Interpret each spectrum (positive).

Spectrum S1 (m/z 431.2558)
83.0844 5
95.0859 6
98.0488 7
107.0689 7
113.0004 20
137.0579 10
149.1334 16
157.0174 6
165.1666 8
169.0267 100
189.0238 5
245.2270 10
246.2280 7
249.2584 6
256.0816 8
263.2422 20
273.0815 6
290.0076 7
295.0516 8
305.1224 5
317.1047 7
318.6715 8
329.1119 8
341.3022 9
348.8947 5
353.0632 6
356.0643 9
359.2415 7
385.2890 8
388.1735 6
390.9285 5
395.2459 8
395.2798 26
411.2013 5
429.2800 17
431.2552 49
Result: Ion formula C22H40O6P+; adduct and structure open. This ion alone may not settle the call. (p = 0.95). Eluted at 467 s.
Peaks:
95.0859 = C7H11+
113.0004 = CH6O4P+
149.1334 = C11H17+
169.0267 = C4H10O5P+
245.2270 = C18H29+ loss of C4H11O6P
249.2584 = C18H33+ loss of C4H7O6P
431.2552 = C22H40O6P+ precursor

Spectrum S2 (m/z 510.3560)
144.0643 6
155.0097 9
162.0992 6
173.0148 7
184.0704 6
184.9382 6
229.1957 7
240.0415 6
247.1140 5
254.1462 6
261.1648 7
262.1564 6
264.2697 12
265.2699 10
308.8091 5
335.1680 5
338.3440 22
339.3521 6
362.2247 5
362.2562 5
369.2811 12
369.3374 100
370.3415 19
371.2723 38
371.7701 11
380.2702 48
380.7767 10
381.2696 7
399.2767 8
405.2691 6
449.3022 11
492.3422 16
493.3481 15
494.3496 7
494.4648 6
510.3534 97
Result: Ion formula C25H53NO7P+; adduct and structure open. Class: Glycerophospholipids. (p = 0.92). Eluted at 539 s.
Peaks:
155.0097 = C3H8O5P+
229.1957 = C17H25+
261.1648 = C20H21+
262.1564 = C12H25NO3P+
264.2697 = C18H34N+
369.3374 = C23H45O3+ loss of C2H8NO4P
449.3022 = C23H46O6P+ loss of C2H7NO
510.3534 = C25H53NO7P+ precursor

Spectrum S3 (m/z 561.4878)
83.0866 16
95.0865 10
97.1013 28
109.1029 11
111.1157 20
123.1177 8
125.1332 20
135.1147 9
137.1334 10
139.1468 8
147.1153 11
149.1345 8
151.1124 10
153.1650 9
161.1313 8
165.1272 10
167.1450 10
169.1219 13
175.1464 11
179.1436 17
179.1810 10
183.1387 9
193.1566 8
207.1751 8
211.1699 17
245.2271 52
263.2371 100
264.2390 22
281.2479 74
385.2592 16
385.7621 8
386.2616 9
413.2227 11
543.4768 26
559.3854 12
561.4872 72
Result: Ion formula C36H65O4+; adduct and structure open. Class: Fatty Acyls. (p = 1.00). Eluted at 570 s.
Peaks:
83.0866 = C6H11+
95.0865 = C7H11+
97.1013 = C7H13+
123.1177 = C9H15+
125.1332 = C9H17+
137.1334 = C10H17+
151.1124 = C10H15O+
165.1272 = C11H17O+
169.1219 = C10H17O2+
179.1436 = C12H19O+
183.1387 = C11H19O2+
207.1751 = C14H23O+
211.1699 = C13H23O2+
245.2271 = C18H29+
263.2371 = C18H31O+
281.2479 = C18H33O2+
543.4768 = C36H63O3+ loss of H2O
561.4872 = C36H65O4+ precursor

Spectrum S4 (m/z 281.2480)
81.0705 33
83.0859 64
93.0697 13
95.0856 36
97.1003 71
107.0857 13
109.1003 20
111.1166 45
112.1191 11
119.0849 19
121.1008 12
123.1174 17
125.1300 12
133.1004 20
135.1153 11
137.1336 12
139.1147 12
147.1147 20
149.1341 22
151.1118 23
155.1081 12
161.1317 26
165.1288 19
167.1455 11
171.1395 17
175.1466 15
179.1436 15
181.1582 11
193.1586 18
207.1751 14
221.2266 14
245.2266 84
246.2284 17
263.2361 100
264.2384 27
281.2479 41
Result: Ion formula C18H33O2+; adduct and structure open. Class: Fatty Acyls. (p = 1.00). Eluted at 570 s.
Peaks:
81.0705 = C6H9+
83.0859 = C6H11+ loss of C12H22O2
93.0697 = C7H9+ loss of C11H24O2
95.0856 = C7H11+ loss of C11H22O2
97.1003 = C7H13+ loss of C11H20O2
107.0857 = C8H11+ loss of C10H22O2
109.1003 = C8H13+ loss of C10H20O2
111.1166 = C8H15+ loss of C10H18O2
119.0849 = C9H11+ loss of C9H22O2
121.1008 = C9H13+ loss of C9H20O2
123.1174 = C9H15+ loss of C9H18O2
133.1004 = C10H13+ loss of C8H20O2
151.1118 = C10H15O+ loss of C8H18O
179.1436 = C12H19O+ loss of C6H14O
181.1582 = C12H21O+ loss of C6H12O
193.1586 = C13H21O+ loss of C5H12O
207.1751 = C14H23O+ loss of C4H10O
221.2266 = C16H29+ loss of C2H4O2
245.2266 = C18H29+ loss of 2 H2O
263.2361 = C18H31O+ loss of H2O
281.2479 = C18H33O2+ precursor

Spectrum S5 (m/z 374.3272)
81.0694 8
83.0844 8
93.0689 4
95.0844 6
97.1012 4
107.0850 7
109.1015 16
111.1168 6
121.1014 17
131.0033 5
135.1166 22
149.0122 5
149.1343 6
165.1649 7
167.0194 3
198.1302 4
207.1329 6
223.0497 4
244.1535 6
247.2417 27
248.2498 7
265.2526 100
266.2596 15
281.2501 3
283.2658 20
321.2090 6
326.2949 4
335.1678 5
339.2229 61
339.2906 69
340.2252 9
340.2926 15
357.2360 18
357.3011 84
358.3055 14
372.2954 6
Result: Lipid MG 18:1 (C21H40O4, [M+NH4]+); chains and positions are not fixed. (p = 0.91). Eluted at 572 s.
Peaks:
81.0694 = C6H9+
93.0689 = C7H9+
97.1012 = C7H13+
107.0850 = C8H11+
109.1015 = C8H13+
111.1168 = C8H15+
121.1014 = C9H13+
135.1166 = C10H15+
247.2417 = C18H31+ loss of C3H13NO4
265.2526 = C18H33O+ loss of C3H11NO3
339.2906 = C21H39O3+ loss of H2O + NH3
357.3011 = C21H41O4+ loss of NH3

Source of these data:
Species: Mus musculus
Mass spectrometer: Bruker impact HD (Q-TOF)
Preparation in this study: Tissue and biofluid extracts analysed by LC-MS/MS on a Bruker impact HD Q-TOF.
Treatment: poly(I:C) (maternal immune stimulation)
Time: embryonic day 17.5
Material: maternal small intestine
Title: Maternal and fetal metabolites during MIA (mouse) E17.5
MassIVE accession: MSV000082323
